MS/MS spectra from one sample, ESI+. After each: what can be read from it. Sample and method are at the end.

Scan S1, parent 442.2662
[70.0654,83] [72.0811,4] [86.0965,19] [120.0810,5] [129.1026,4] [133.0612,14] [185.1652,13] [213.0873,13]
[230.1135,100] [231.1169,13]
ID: Ion C20H36N5O6+, likely [M+H]+ of C20H35N5O6; structure open. (p = 0.98). Eluted at 98 s.
Ranked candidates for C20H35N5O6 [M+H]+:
  CC(C)CC(N)C(=O)NC(C(=O)N1CCCC1C(=O)NC(CC(N)=O)C(=O)O)C(C)C (in silico) 7%
  CCC(C)C(N)C(=O)NC(C(=O)N1CCCC1C(=O)NC(CC(N)=O)C(=O)O)C(C)C (in silico) 4%
  not listed 89%
Annotated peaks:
  m/z 230.1135 C9H16N3O4+
  m/z 213.0873 C9H13N2O4+
  m/z 185.1652 C10H21N2O+
  m/z 133.0612 C4H9N2O3+
  m/z 129.1026 C6H13N2O+
  m/z 120.0810 C8H10N+
  m/z 86.0965 C5H12N+
  m/z 72.0811 C4H10N+
  m/z 70.0654 C4H8N+

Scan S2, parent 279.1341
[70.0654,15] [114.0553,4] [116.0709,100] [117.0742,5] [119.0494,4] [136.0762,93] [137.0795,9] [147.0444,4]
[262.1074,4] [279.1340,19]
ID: Putatively tyrosyl-proline (C14H18N2O4, [M+H]+): c1cc(CC(N)C(=O)N2CCCC2C(=O)O)ccc1O. Compound class: Organic acids and derivatives > Carboxylic acids and derivatives. Eluted at 100 s.
Annotated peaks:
  m/z 279.1340 C14H19N2O4+ (precursor)
  m/z 262.1074 C14H16NO4+ loss of NH3
  m/z 147.0444 C9H7O2+
  m/z 136.0762 C8H10NO+ tyrosine immonium
  m/z 119.0494 C8H7O+
  m/z 116.0709 C5H10NO2+ from *N1CCCC1C(=O)O
  m/z 114.0553 C5H8NO2+ from *N1CCCC1C(=O)O
  m/z 70.0654 C4H8N+ pyrrolinium (proline/pyrrolidine immonium)

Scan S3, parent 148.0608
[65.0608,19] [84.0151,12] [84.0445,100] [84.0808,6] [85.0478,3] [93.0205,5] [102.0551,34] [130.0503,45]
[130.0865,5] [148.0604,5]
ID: glutamic acid, C5H9NO4, [M+H]+, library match (level 2). SMILES NC(CCC(=O)O)C(=O)O Isomers are not excluded. Class: Organic acids and derivatives > Carboxylic acids and derivatives. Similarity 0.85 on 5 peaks. Eluted at 100 s.
Annotated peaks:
  m/z 148.0604 C5H10NO4+ (precursor)
  m/z 130.0503 C5H8NO3+ loss of H2O
  m/z 102.0551 C4H8NO2+ loss of CH2O2
  m/z 84.0445 C4H6NO+ loss of CH2O2 + H2O

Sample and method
Organism or sample type: Staphylococcus aureus
Acquired on: Q Exactive
Preparation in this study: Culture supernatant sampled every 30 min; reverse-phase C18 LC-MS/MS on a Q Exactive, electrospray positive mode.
This injection: medium: RPMI + 10% LB; method: C18 reverse phase, positive ESI, Q Exactive; time: 30 min; strain: USA300; material: culture supernatant
Study: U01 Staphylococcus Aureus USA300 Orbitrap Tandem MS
Tags: RPMI, CA-MHB, Exometabolomics
Repository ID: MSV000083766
